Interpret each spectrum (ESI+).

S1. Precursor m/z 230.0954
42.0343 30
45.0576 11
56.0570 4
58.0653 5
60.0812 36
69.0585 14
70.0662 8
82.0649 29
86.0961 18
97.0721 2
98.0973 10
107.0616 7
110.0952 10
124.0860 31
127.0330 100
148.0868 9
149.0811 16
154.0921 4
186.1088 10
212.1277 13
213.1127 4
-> The ion is C9H16N3O2S+. Class: Carboxylic acids and derivatives. Elutes at 1813 s.
Assigned peaks: 42.0343 C2H4N+; 58.0653 C3H8N+; 60.0812 C3H10N+; 82.0649 C5H8N+; 86.0961 C5H12N+; 110.0952 C7H12N+; 124.0860 C6H10N3+; 127.0330 C5H7N2S+; 148.0868 C8H10N3+

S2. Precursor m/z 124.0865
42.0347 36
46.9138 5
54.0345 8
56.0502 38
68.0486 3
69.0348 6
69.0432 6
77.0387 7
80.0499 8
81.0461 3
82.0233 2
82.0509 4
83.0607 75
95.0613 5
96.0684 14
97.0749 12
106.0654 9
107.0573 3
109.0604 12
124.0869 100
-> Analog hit: 2,3,5-Trimethylpyrazine | Cc1cnc(C)c(C)n1 | [M+H]+ | delta +0.9952 | +N -CH. 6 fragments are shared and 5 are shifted. Formula C6H9N3, [M+H]+. Treat the relationship as a lead only. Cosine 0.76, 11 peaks. Elutes at 2235 s.
Assigned peaks: 42.0347 C2H4N+; 54.0345 C3H4N+; 56.0502 C3H6N+; 80.0499 C5H6N+; 83.0607 C4H7N2+; 97.0749 C5H9N2+; 124.0869 C6H10N3+ precursor

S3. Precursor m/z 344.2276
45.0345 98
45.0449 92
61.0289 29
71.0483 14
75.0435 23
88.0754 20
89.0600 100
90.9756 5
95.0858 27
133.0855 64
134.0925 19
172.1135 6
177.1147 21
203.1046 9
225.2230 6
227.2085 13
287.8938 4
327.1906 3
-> The ion is C14H34NO8+. Class: Organooxygen compounds. Elutes at 1710 s.
Assigned peaks: 61.0289 C2H5O2+; 71.0483 C4H7O+; 75.0435 C3H7O2+; 89.0600 C4H9O2+; 95.0858 C7H11+; 133.0855 C6H13O3+; 177.1147 C11H15NO+•

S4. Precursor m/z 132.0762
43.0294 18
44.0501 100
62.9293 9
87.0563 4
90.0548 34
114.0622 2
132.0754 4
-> [M+H]+ of Creatine (C4H9N3O2); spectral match. CN(CC(=O)O)C(=N)N. Class: Organic acids and derivatives / Carboxylic acids and derivatives. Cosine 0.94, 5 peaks. Elutes at 1936 s.
Assigned peaks: 44.0501 C2H6N+; 90.0548 C3H8NO2+; 132.0754 C4H10N3O2+ precursor

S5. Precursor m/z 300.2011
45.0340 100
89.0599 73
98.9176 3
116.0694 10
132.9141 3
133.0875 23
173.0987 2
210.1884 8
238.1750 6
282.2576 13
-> The ion is C12H30NO7+. Elutes at 1784 s.
Assigned peaks: 45.0340 C2H5O+; 89.0599 C4H9O2+

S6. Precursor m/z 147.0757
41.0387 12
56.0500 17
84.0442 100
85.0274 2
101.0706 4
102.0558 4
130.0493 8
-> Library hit: Glutamine; C5H10N2O3; [M+H]+; N=C(O)CCC(N)C(=O)O. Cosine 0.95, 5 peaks. Elutes at 2313 s.
Assigned peaks: 41.0387 C3H5+; 56.0500 C3H6N+; 84.0442 C4H6NO+; 85.0274 C4H5O2+; 130.0493 C5H8NO3+

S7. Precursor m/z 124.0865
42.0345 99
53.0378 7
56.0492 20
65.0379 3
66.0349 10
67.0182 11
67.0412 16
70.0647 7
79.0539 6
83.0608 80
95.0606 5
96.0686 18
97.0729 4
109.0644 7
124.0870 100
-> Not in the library, but it fragments like 2,3,5-Trimethylpyrazine (Cc1cnc(C)c(C)n1) offset by +0.9952 = +N -CH. 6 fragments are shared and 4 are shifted. So [M+H]+ of C6H9N3. The scaffold is a hypothesis. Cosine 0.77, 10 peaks. Elutes at 2205 s.
Assigned peaks: 42.0345 C2H4N+; 53.0378 C4H5+; 56.0492 C3H6N+; 83.0608 C4H7N2+; 95.0606 C5H7N2+; 124.0870 C6H10N3+ precursor

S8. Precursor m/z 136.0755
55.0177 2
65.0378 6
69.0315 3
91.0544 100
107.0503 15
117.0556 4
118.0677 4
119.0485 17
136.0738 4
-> The ion is C8H10NO+. Elutes at 1716 s.
Assigned peaks: 65.0378 C5H5+; 91.0544 C7H7+; 119.0485 C8H7O+

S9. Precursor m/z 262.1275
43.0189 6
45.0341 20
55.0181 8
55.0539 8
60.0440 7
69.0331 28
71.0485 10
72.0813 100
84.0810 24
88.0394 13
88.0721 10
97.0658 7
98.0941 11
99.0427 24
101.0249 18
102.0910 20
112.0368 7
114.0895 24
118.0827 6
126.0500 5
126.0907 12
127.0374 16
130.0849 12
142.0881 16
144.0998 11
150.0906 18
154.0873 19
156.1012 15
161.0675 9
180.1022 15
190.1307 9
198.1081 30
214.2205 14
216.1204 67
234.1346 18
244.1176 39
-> The ion is C11H20NO6+. Elutes at 1987 s.
Assigned peaks: 45.0341 C2H5O+; 55.0181 C3H3O+; 55.0539 C4H7+; 60.0440 C2H6NO+; 69.0331 C4H5O+; 71.0485 C4H7O+; 72.0813 C4H10N+; 84.0810 C5H10N+; 88.0394 C3H6NO2+; 102.0910 C5H12NO+; 126.0907 C7H12NO+; 150.0906 C9H12NO+; 156.1012 C8H14NO2+; 180.1022 C10H14NO2+; 234.1346 C10H20NO5+; 244.1176 C11H18NO5+

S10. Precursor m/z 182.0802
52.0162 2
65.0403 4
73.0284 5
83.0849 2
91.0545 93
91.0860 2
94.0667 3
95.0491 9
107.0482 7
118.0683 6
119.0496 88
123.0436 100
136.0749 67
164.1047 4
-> Tyrosine, C9H11NO3, [M+H]+, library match (level 2). SMILES NC(Cc1ccc(O)cc1)C(=O)O. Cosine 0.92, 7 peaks. Elutes at 1720 s.
Assigned peaks: 91.0545 C7H7+ benzyl/tropylium; 95.0491 C6H7O+ (*c1ccc(O)cc1); 119.0496 C8H7O+; 123.0436 C7H7O2+; 136.0749 C8H10NO+ tyrosine immonium

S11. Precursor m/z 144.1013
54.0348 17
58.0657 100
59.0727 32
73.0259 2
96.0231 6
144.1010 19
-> The ion is C7H14NO2+. Elutes at 1714 s.
Assigned peaks: 58.0657 C3H8N+; 144.1010 C7H14NO2+ precursor

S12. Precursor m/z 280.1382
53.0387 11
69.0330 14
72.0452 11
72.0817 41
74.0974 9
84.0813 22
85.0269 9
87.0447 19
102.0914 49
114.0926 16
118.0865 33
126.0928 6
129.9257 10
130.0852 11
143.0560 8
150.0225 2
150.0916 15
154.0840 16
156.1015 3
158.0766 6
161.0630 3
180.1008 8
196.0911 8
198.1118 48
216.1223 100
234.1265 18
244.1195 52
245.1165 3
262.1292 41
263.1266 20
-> Likely formula C11H21NO7 ([M+H]+, ion C11H22NO7+). Class: Carboxylic acids and derivatives. Elutes at 1986 s.
Chance of each structure for C11H21NO7 [M+H]+: CC(C)C(NCC(=O)C(O)C(O)C(O)CO)C(=O)O, p=22%; N-(1-Deoxy-1-fructosyl)valine, CC(C)C(NCC1(O)OC(CO)C(O)C1O)C(=O)O, p=20%; N-(1-deoxy-fructopyranos-1-yl)-valine betaine, CC(C)C(NCC1(O)OCC(O)C(O)C1O)C(=O)O, p=19%; CC(C)C(NC(C=O)C(O)C(O)C(O)CO)C(=O)O, p=8%; something else, p=31%
Assigned peaks: 53.0387 C4H5+; 69.0330 C4H5O+; 72.0452 C3H6NO+; 84.0813 C5H10N+; 87.0447 C4H7O2+; 102.0914 C5H12NO+; 118.0865 C5H12NO2+; 130.0852 C6H12NO2+; 150.0916 C9H12NO+; 180.1008 C10H14NO2+; 198.1118 C10H16NO3+; 216.1223 C10H18NO4+; 262.1292 C11H20NO6+

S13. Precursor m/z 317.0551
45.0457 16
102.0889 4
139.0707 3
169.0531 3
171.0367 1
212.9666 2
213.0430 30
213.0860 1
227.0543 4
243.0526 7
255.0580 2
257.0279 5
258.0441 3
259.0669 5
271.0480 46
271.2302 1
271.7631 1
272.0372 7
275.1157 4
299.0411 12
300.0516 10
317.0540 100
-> Not annotated. Elutes at 2321 s.

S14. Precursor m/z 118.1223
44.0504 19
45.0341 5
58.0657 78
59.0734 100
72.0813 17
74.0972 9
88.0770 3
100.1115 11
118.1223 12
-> The ion is C6H16NO+. Class: Organonitrogen compounds. Elutes at 2181 s.
Assigned peaks: 44.0504 C2H6N+; 45.0341 C2H5O+; 58.0657 C3H8N+; 72.0813 C4H10N+; 74.0972 C4H12N+; 100.1115 C6H14N+; 118.1223 C6H16NO+ precursor

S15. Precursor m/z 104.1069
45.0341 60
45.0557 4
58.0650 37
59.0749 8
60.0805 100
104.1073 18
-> The ion is C5H14NO+. Class: Organonitrogen compounds. Possibly formed in the source. Elutes at 2439 s.
Assigned peaks: 45.0341 C2H5O+; 58.0650 C3H8N+; 60.0805 C3H10N+; 104.1073 C5H14NO+ precursor

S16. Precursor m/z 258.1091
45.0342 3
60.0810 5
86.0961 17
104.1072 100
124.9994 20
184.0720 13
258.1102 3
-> C8H20NO6P, seen as [M+H]+. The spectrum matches Glycero-3-phosphocholine, C[N+](C)(C)CCOP(=O)([O-])OCC(O)CO (MSI level 2). Elutes at 2435 s.
Assigned peaks: 45.0342 C2H5O+; 60.0810 C3H10N+; 86.0961 C5H12N+; 104.1072 C5H14NO+; 124.9994 C2H6O4P+; 184.0720 C5H15NO4P+; 258.1102 C8H21NO6P+ precursor

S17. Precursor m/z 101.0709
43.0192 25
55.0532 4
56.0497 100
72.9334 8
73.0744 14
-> The ion is C4H9N2O+. Elutes at 2326 s.
Assigned peaks: 56.0497 C3H6N+

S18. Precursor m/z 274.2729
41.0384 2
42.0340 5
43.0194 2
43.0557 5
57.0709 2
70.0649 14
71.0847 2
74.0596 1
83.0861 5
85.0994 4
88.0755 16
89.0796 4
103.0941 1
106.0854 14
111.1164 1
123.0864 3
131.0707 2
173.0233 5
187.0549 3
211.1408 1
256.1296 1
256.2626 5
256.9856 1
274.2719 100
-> The ion is C16H36NO2+. Elutes at 1917 s.
Chance of each structure: Palmitic acid, CCCCCCCCCCCCCCCC(=O)O as [M+NH4]+, p=30%; Lauryldiethanolamine, CCCCCCCCCCCCN(CCO)CCO as [M+H]+, p=30%; something else, p=40%
Assigned peaks: 41.0384 C3H5+; 42.0340 C2H4N+; 70.0649 C4H8N+; 71.0847 C5H11+; 74.0596 C3H8NO+; 83.0861 C6H11+; 88.0755 C4H10NO+; 106.0854 C4H12NO2+; 111.1164 C8H15+; 256.2626 C16H34NO+; 274.2719 C16H36NO2+ precursor

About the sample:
Source: Homo sapiens
Instrument: 6545 Q-TOF LC/MS
Dataset: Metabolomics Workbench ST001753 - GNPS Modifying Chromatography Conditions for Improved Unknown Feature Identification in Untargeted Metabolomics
